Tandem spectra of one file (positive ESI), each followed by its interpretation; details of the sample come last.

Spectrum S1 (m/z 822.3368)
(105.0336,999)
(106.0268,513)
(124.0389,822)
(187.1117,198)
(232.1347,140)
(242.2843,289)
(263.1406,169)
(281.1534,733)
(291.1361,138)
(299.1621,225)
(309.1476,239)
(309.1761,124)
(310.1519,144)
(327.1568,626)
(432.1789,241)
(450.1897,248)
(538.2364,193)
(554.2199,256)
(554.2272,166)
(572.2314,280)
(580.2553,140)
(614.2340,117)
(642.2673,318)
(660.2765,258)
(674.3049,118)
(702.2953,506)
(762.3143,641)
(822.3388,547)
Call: Not annotated. Observed at 7.1 min.

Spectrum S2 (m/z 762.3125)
(105.0332,424) [C7H5O+]
(106.0293,241) [C6H4NO+]
(124.0389,663) [C6H6NO2+]
(249.1626,261) [C19H21+]
(267.1739,348) [C19H23O+]
(277.1587,523) [C20H21O+]
(278.1626,72)
(285.1850,141) [C19H25O2+]
(295.1684,504) [C20H23O2+]
(313.1796,129) [C20H25O3+]
(327.1949,72) [C21H27O3+]
(337.1733,126)
(355.1897,86) [C22H27O4+]
(399.1966,66) [C27H27O3+]
(400.1909,148) [C26H26NO3+]
(418.1995,158) [C26H28NO4+]
(436.2083,63)
(450.2287,72) [C27H32NO5+]
(460.2112,197) [C28H30NO5+]
(468.2387,250) [C27H34NO6+]
(478.2240,174) [C28H32NO6+]
(538.2438,83) [C30H36NO8+]
(580.2471,100) [C39H34NO4+]
(582.2473,181) [C35H36NO7+]
(600.2553,71)
(642.2676,78) [C37H40NO9+]
(702.2891,184) [C39H44NO11+ (C2H4O2 lost)]
(762.3099,999) [precursor]
Call: Likely formula C41H47NO13 ([M+H]+, ion C41H48NO13+). Estimated probability 0.91. Observed at 7.1 min.

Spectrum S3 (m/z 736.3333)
(105.0324,495) [C7H5O+]
(109.1010,84) [C8H13+]
(195.1213,103) [C8H19O5+]
(211.1079,89)
(225.1259,96) [C16H17O+]
(239.1753,82)
(242.2870,172)
(249.1648,115) [C19H21+]
(267.1738,561) [C19H23O+]
(277.1598,261) [C20H21O+]
(285.1851,436) [C19H25O2+]
(295.1696,999) [C20H23O2+]
(296.1714,165)
(313.1787,640) [C20H25O3+]
(327.1948,316) [C21H27O3+]
(345.2026,102)
(355.1916,557) [C22H27O4+]
(373.2037,269)
(399.1898,87)
(415.2138,420)
(417.2056,216) [C27H29O4+]
(475.2320,719) [C26H35O8+]
(476.2348,199)
(477.2273,217) [C29H33O6+]
(537.2510,268)
(597.2661,787) [C33H41O10+]
(598.2649,148) [C32H40NO10+]
(736.3238,131)
Call: Ion formula C40H50NO12+; adduct and structure open. Estimated probability 0.99. Observed at 7.3 min.

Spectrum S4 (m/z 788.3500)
(237.1235,87)
(265.1544,203)
(275.1373,79)
(283.1689,195) [C19H23O2+]
(293.1540,670) [C20H21O2+]
(294.1489,72) [C19H20NO2+]
(311.1645,999) [C20H23O3+]
(325.1790,281) [C21H25O3+]
(329.1771,91)
(335.1597,66)
(353.1753,472) [C22H25O4+]
(353.2159,73) [C16H33O8+]
(371.1840,372) [C22H27O5+]
(413.1971,139) [C24H29O6+]
(431.2022,71) [C31H27O2+]
(447.2086,82) [C17H35O13+]
(455.2050,73) [C26H31O7+]
(479.2355,83) [C18H39O14+]
(489.2313,192) [C23H37O11+]
(507.2404,160)
(521.2567,137)
(549.2510,601)
(550.2503,117) [C24H40NO13+]
(591.2540,91)
(609.2673,167) [C34H41O10+]
(651.2790,196) [C36H43O11+]
(711.3072,243) [C34H49NO15+•]
(788.3541,64) [precursor]
Call: Ion formula C40H54NO15+; adduct and structure open. Estimated probability 0.90. Observed at 7.7 min.

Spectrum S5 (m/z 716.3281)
(105.0334,560) [C7H5O+]
(221.1329,65) [C17H17+]
(239.1418,62) [C17H19O+]
(249.1631,279) [C19H21+]
(267.1724,518) [C19H23O+]
(268.1748,64)
(277.1572,707) [C20H21O+]
(278.1599,86)
(285.1844,368) [C19H25O2+]
(295.1682,999) [C20H23O2+]
(296.1719,118)
(309.1824,118)
(313.1783,283) [C20H25O3+]
(327.1952,164) [C21H27O3+]
(337.1775,461) [C22H25O3+]
(345.2032,65)
(355.1893,472) [C22H27O4+]
(397.2007,307) [C24H29O5+]
(399.1941,103) [C27H27O3+]
(415.2115,184) [C24H31O6+]
(449.2312,113) [C28H33O5+]
(457.2210,100) [C26H33O7+]
(459.2133,112) [C29H31O5+]
(477.2291,179) [C29H33O6+]
(519.2368,234) [C31H35O7+]
(537.2476,170) [C31H37O8+]
(579.2598,166) [C33H39O9+]
(639.2760,197) [C35H43O11+ (C2H7NO2 lost)]
Call: Likely formula C37H46O13 ([M+NH4]+, ion C37H50NO13+). Estimated probability 1.00. Observed at 7.7 min.

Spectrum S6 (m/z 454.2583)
(105.0326,188) [C7H5O+]
(137.0950,65) [C9H13O+]
(159.0807,108) [C11H11O+]
(161.0952,92) [C11H13O+]
(173.0935,100)
(177.0905,84) [C11H13O2+]
(185.0963,155) [C13H13O+]
(201.1279,51) [C14H17O+]
(211.1134,63) [C15H15O+]
(213.1260,69) [C15H17O+]
(219.1374,58) [C14H19O2+]
(227.1438,97) [C16H19O+]
(237.1250,70)
(239.1436,65) [C17H19O+]
(241.1226,78) [C16H17O2+]
(251.1787,80) [C19H23+]
(255.1380,86) [C17H19O2+]
(257.1544,59) [C17H21O2+]
(269.1896,274) [C19H25O+]
(279.1747,193) [C20H23O+]
(287.1996,54) [C19H27O2+]
(297.1844,893) [C20H25O2+]
(298.1899,105)
(315.1951,999) [C20H27O3+]
(316.1998,104)
(401.2111,51) [C27H29O3+ (2 H2O + NH3 lost)]
(419.2223,69) [C27H31O4+ (H2O + NH3 lost)]
(437.2321,158) [C27H33O5+ (NH3 lost)]
Call: Likely formula C27H32O5 ([M+NH4]+, ion C27H36NO5+). Estimated probability 0.98. Observed at 7.6 min.

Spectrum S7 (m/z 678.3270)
(105.0333,366) [C7H5O+]
(109.0635,65) [C7H9O+]
(121.1010,54) [C9H13+]
(123.0428,77) [C7H7O2+]
(159.0800,73) [C11H11O+]
(161.1352,61)
(171.1188,66)
(173.0958,197) [C12H13O+]
(191.1080,125) [C12H15O2+]
(201.0897,95) [C13H13O2+]
(213.1254,73)
(219.0997,96)
(241.1595,116) [C17H21O+]
(269.1881,286) [C19H25O+]
(279.1728,204) [C20H23O+]
(287.2023,158) [C19H27O2+]
(297.1850,999) [C20H25O2+]
(298.1911,92)
(315.1957,810) [C20H27O3+]
(316.1999,144)
(339.1954,65) [C22H27O3+]
(357.2032,269) [C22H29O4+]
(375.2127,112) [C29H27+]
(417.2239,346) [C24H33O6+]
(419.2155,109) [C19H33NO9+•]
(479.2428,100) [C29H35O6+]
(539.2655,639) [C31H39O8+]
(540.2632,140) [C30H38NO8+]
Call: Likely formula C38H44O10 ([M+NH4]+, ion C38H48NO10+). Estimated probability 0.98. Observed at 7.1 min.

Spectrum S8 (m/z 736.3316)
(105.0322,918)
(161.0938,86)
(171.1162,122) [C13H15+]
(197.1187,87) [C11H17O3+]
(225.1613,88)
(239.1810,86) [C18H23+]
(249.1630,164) [C19H21+]
(253.1539,86)
(267.1742,532) [C19H23O+]
(277.1578,239) [C20H21O+]
(285.1849,617) [C19H25O2+]
(295.1680,999) [C20H23O2+]
(313.1796,617) [C20H25O3+]
(337.1738,112)
(355.1920,314) [C22H27O4+]
(389.2089,146) [C26H29O3+]
(399.1969,124) [C27H27O3+]
(415.2108,100) [C24H31O6+]
(417.1989,257)
(417.2089,261)
(435.2162,103) [C27H31O5+]
(477.2234,482) [C29H33O6+]
(537.2526,578)
(538.2543,182)
(599.2613,122) [C36H39O8+]
(659.2856,539) [C38H43O10+ (C2H7NO2 lost)]
(660.2789,180) [C37H42NO10+ (C3H8O2 lost)]
(736.3345,243) [precursor]
Call: Ion formula C40H50NO12+; adduct and structure open. Estimated probability 0.99. Observed at 7.7 min.

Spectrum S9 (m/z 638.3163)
(107.0496,122) [C7H7O+]
(123.0793,129) [C8H11O+]
(187.0738,157)
(209.1327,150) [C16H17+]
(237.1575,99)
(255.1735,193) [C18H23O+]
(265.1091,129)
(265.1581,628) [C19H21O+]
(283.1684,943) [C19H23O2+]
(284.1711,111)
(293.1541,360) [C20H21O2+]
(301.1832,299) [C22H23N+•]
(311.1620,999) [C20H23O3+]
(312.1628,111)
(325.1785,120) [C21H25O3+]
(329.1746,154) [C20H25O4+]
(335.1125,181) [C17H19O7+]
(335.1469,185) [C18H23O6+]
(343.1898,202) [C21H27O4+]
(353.1721,179) [C22H25O4+]
(353.2110,163) [C23H29O3+]
(371.1814,264)
(381.2043,185) [C24H29O4+]
(405.1543,95) [C21H25O8+]
(431.2130,115) [C17H35O12+]
(441.2298,143)
(501.2444,493) [C28H37O8+]
(561.2616,154)
Call: Ion formula C32H48NO12+; adduct and structure open. Estimated probability 0.99. Observed at 7.1 min.

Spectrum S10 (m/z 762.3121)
(105.0328,814) [C7H5O+]
(106.0270,270)
(124.0386,999) [C6H6NO2+]
(171.1138,82)
(249.1636,310) [C19H21+]
(251.1772,70)
(267.1736,413) [C19H23O+]
(277.1586,548) [C20H21O+]
(278.1577,75) [C12H24NO6+]
(285.1798,126)
(295.1676,695) [C20H23O2+]
(309.1841,82) [C21H25O2+]
(313.1754,171)
(327.1977,73)
(337.1794,146) [C22H25O3+]
(390.2110,70) [C18H32NO8+]
(400.1909,159) [C26H26NO3+]
(418.2004,155) [C26H28NO4+]
(512.2422,67) [C32H34NO5+]
(522.2214,130) [C22H36NO13+]
(530.2518,191) [C32H36NO6+]
(540.2352,131)
(582.2478,276) [C35H36NO7+]
(600.2599,115) [C35H38NO8+]
(642.2688,95) [C37H40NO9+]
(660.2863,95)
(702.2923,182) [C39H44NO11+ (C2H4O2 lost)]
(762.3137,762) [precursor]
Call: Likely formula C41H47NO13 ([M+H]+, ion C41H48NO13+). Estimated probability 0.92. Observed at 7.6 min.

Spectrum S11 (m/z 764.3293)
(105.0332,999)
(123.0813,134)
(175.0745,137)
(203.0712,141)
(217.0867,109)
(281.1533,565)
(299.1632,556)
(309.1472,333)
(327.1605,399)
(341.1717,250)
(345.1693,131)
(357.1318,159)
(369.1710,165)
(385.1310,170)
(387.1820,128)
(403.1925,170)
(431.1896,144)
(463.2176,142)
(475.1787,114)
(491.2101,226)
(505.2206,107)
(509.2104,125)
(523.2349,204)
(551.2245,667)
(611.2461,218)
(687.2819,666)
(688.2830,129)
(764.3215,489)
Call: Unassigned. Observed at 7.5 min.

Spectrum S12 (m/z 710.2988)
(105.0337,999) [C7H5O+]
(157.0640,113) [C11H9O+]
(193.0953,89)
(199.1124,60) [C14H15O+]
(227.1059,78) [C15H15O2+]
(235.1524,109) [C11H23O5+]
(239.1070,257) [C16H15O2+]
(253.1562,184)
(263.1458,239)
(267.1070,71) [C10H19O8+]
(267.1353,72)
(271.1683,74) [C18H23O2+]
(279.1372,92) [C19H19O2+]
(281.1525,590) [C19H21O2+]
(282.1536,88)
(291.1381,207) [C20H19O2+]
(299.1633,194) [C19H23O3+]
(309.1464,954) [C20H21O3+]
(310.1543,110) [C20H22O3+•]
(327.1577,303) [C20H23O4+]
(328.1660,70)
(375.1929,152) [C25H27O3+]
(403.1906,79) [C26H27O4+]
(413.1714,220) [C27H25O4+]
(431.1874,156) [C27H27O5+]
(471.2379,70) [C27H35O7+]
(531.2522,96) [C36H35O4+]
(573.2720,79)
Call: Likely formula C41H40O10 ([M+NH4]+, ion C41H44NO10+). Class: Prenol lipids. Estimated probability 0.94. Observed at 7.2 min.

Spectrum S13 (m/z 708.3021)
(105.0330,999) [C7H5O+]
(123.0802,92) [C8H11O+]
(151.0754,142) [C9H11O2+]
(175.0750,129) [C11H11O2+]
(193.0854,295) [C11H13O3+]
(203.0698,99) [C12H11O3+]
(235.0948,113) [C13H15O4+]
(253.1594,144) [C18H21O+]
(271.1682,136) [C18H23O2+]
(281.1555,264) [C19H21O2+]
(299.1648,641) [C19H23O3+]
(309.1476,140) [C20H21O3+]
(317.1764,195) [C19H25O4+]
(327.1621,455) [C23H21NO+•]
(341.1717,100)
(345.1739,131) [C13H29O10+]
(357.1296,110) [C27H17O+]
(359.1840,141) [C21H27O5+]
(387.1786,142) [C22H27O6+]
(403.1888,117) [C26H27O4+]
(421.2044,106) [C19H33O10+]
(449.1998,120) [C20H33O11+]
(481.2206,328) [C28H33O7+]
(482.2253,81)
(509.2141,280) [C29H33O8+]
(569.2350,186) [C31H37O10+]
(631.2553,541) [C36H39O10+ (C2H7NO2 lost)]
(632.2588,146)
Call: Ion formula C38H46NO12+; adduct and structure open. Estimated probability 0.97. Observed at 7.1 min.

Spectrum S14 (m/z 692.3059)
(105.0327,561) [C7H5O+]
(149.0970,82) [C10H13O+]
(159.0807,68) [C11H11O+]
(177.0885,94)
(187.0748,219) [C12H11O2+]
(205.0846,147) [C12H13O3+]
(215.0668,122)
(233.0831,85)
(241.1231,77) [C16H17O2+]
(255.1714,94)
(265.1088,76) [C14H17O5+]
(265.1594,80) [C19H21O+]
(283.1666,530)
(293.1524,152) [C20H21O2+]
(301.1793,345) [C19H25O3+]
(311.1642,599) [C20H23O3+]
(329.1739,962) [C20H25O4+]
(330.1730,147)
(343.1895,139) [C21H27O4+]
(353.1721,68) [C22H25O4+]
(371.1837,734) [C22H27O5+]
(372.1838,143) [C14H30NO10+]
(389.1935,344) [C22H29O6+]
(431.2022,455)
(433.1989,153) [C27H29O5+]
(493.2200,145) [C29H33O7+]
(553.2424,999) [C31H37O9+]
(554.2452,195)
Call: Likely formula C38H42O11 ([M+NH4]+, ion C38H46NO11+). Class: Prenol lipids. Estimated probability 0.99. Observed at 7.1 min.

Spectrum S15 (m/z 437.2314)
(105.0326,318) [C7H5O+]
(137.0961,70) [C9H13O+]
(159.0810,132) [C11H11O+]
(161.0960,140) [C11H13O+]
(173.0965,100) [C12H13O+]
(177.0914,92) [C11H13O2+]
(185.0994,98)
(187.1090,80)
(193.0999,92) [C15H13+]
(209.1333,252) [C16H17+]
(211.1110,371) [C15H15O+]
(213.1274,129) [C15H17O+]
(219.1401,94)
(227.1411,132)
(235.1498,129) [C18H19+]
(237.1301,142)
(239.1412,78) [C17H19O+]
(241.1203,111)
(251.1789,197) [C19H23+]
(253.1581,109) [C18H21O+]
(255.1394,114) [C17H19O2+]
(257.1545,78) [C17H21O2+]
(269.1902,250) [C19H25O+]
(279.1736,250) [C20H23O+]
(297.1840,860) [C20H25O2+]
(298.1883,104)
(315.1950,593) [C20H27O3+]
(437.2331,999) [precursor]
Call: Ion formula C27H33O5+; adduct and structure open. Estimated probability 0.99. Observed at 7.4 min.

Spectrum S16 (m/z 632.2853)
(105.0329,409) [C7H5O+]
(139.0740,61)
(159.0788,92)
(195.1172,53) [C15H15+]
(197.1311,66) [C15H17+]
(211.1150,76)
(223.1098,51)
(227.1072,82) [C15H15O2+]
(237.1260,93) [C17H17O+]
(237.1658,74)
(239.1116,68) [C9H19O7+]
(241.1230,83) [C16H17O2+]
(247.1475,89) [C19H19+]
(251.1412,51) [C18H19O+]
(255.1041,60)
(265.1578,360) [C19H21O+]
(269.1207,53)
(269.1559,54)
(275.1422,124) [C20H19O+]
(283.1686,222) [C19H23O2+]
(293.1530,800) [C20H21O2+]
(294.1574,85)
(311.1637,999) [C20H23O3+]
(312.1664,109)
(353.1775,101)
(371.1842,52) [C22H27O5+]
(415.1899,54) [C27H27O4+]
(433.2001,80) [C27H29O5+]
Call: Likely formula C36H38O9 ([M+NH4]+, ion C36H42NO9+). Class: Prenol lipids. Estimated probability 0.97. Observed at 7.1 min.

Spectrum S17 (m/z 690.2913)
(105.0332,540) [C7H5O+]
(135.0783,56)
(163.0752,106) [C10H11O2+]
(189.0917,54) [C12H13O2+]
(191.0697,76) [C11H11O3+]
(223.1113,42) [C16H15O+]
(235.1463,40) [C18H19+]
(239.1049,46) [C16H15O2+]
(239.1426,61) [C17H19O+]
(241.1208,41) [C16H17O2+]
(249.1306,52)
(263.1431,124) [C19H19O+]
(267.1375,71) [C18H19O2+]
(281.1524,317) [C19H21O2+]
(291.1380,306) [C20H19O2+]
(292.1419,40)
(299.1631,54) [C19H23O3+]
(309.1483,633) [C20H21O3+]
(310.1504,75)
(327.1586,999) [C20H23O4+]
(328.1622,118)
(333.1114,45) [C21H17O4+]
(351.1572,46) [C22H23O4+]
(369.1693,127) [C22H25O5+]
(385.1760,41)
(413.1733,159) [C27H25O4+]
(431.1849,125) [C27H27O5+]
(449.1987,69)
Call: Likely formula C38H40O11 ([M+NH4]+, ion C38H44NO11+). Estimated probability 0.98. Observed at 7.2 min.

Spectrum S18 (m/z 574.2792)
(95.0506,105)
(97.0668,89)
(105.0331,603) [C7H5O+]
(135.0815,157) [C9H11O+]
(137.0938,189)
(149.0988,86)
(159.0819,571)
(171.1136,97)
(173.0973,154) [C12H13O+]
(177.0901,192) [C11H13O2+]
(185.0949,114) [C13H13O+]
(201.0921,94) [C13H13O2+]
(203.0686,379)
(203.1065,155) [C13H15O2+]
(204.0753,96)
(213.1248,171)
(221.1383,103)
(225.1223,116)
(237.1280,155) [C17H17O+]
(249.1653,154) [C19H21+]
(253.1218,161) [C17H17O2+]
(255.1363,141) [C17H19O2+]
(267.1749,537) [C19H23O+]
(277.1558,255)
(285.1852,234) [C19H25O2+]
(295.1678,999) [C20H23O2+]
(313.1786,616) [C20H25O3+]
(399.1948,120) [C27H27O3+]
Call: Likely formula C34H36O7 ([M+NH4]+, ion C34H40NO7+). Class: Prenol lipids. Estimated probability 0.91. Observed at 7.3 min.

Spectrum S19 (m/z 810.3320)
(105.0337,999) [C7H5O+]
(123.0810,196) [C8H11O+]
(253.1554,144)
(281.1532,402) [C19H21O2+]
(291.1332,187)
(299.1611,169)
(309.1497,494) [C20H21O3+]
(310.1509,144)
(311.1732,145) [C16H25NO5+•]
(323.1674,144) [C24H21N+•]
(327.1585,772) [C20H23O4+]
(341.1753,215) [C21H25O4+]
(351.1580,165) [C22H23O4+]
(369.1669,626) [C22H25O5+]
(370.1753,124) [C22H26O5+•]
(387.1801,426) [C22H27O6+]
(429.1886,409) [C24H29O7+]
(431.1866,213) [C27H27O5+]
(447.2019,125) [C24H31O8+]
(489.2084,143) [C26H33O9+]
(491.2054,384) [C29H31O7+]
(509.2224,215) [C22H37O13+]
(551.2308,390)
(611.2464,424) [C33H39O11+]
(671.2692,399) [C35H43O13+]
(672.2678,185) [C34H42NO13+]
(775.2935,426) [C42H47O14+ (H2O + NH3 lost)]
(810.3260,141) [precursor]
Call: Likely formula C42H48O15 ([M+NH4]+, ion C42H52NO15+). Estimated probability 0.95. Observed at 7.2 min.

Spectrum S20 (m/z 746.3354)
(105.0333,147) [C7H5O+]
(107.0829,113)
(177.0898,146) [C11H13O2+]
(187.1088,114)
(203.0694,169) [C12H11O3+]
(247.1472,143) [C19H19+]
(253.1194,109)
(265.1569,587) [C19H21O+]
(267.1731,120) [C19H23O+]
(283.1688,548) [C19H23O2+]
(293.1513,798) [C20H21O2+]
(301.1785,264) [C19H25O3+]
(311.1639,999) [C20H23O3+]
(325.1776,170) [C21H25O3+]
(329.1727,133) [C20H25O4+]
(335.1099,140) [C17H19O7+]
(343.1898,275) [C21H27O4+]
(353.1717,430)
(371.1854,425) [C22H27O5+]
(403.2088,164)
(413.1962,388) [C24H29O6+]
(431.2047,519) [C24H31O7+]
(473.2069,112)
(479.2413,281) [C29H35O6+]
(489.2239,117) [C30H33O6+]
(609.2715,121) [C34H41O10+]
(669.2838,261)
(746.3451,153) [precursor]
Call: Likely formula C38H48O14 ([M+NH4]+, ion C38H52NO14+). Estimated probability 0.95. Observed at 7.5 min.

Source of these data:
Source: Euphorbia cyparissias
Instrument: Maxis II q-TOF
Study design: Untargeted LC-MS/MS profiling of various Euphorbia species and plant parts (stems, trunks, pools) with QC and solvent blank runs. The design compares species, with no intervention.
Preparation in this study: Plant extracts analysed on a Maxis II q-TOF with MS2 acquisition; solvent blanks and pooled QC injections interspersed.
Project: Various plant parts
Repository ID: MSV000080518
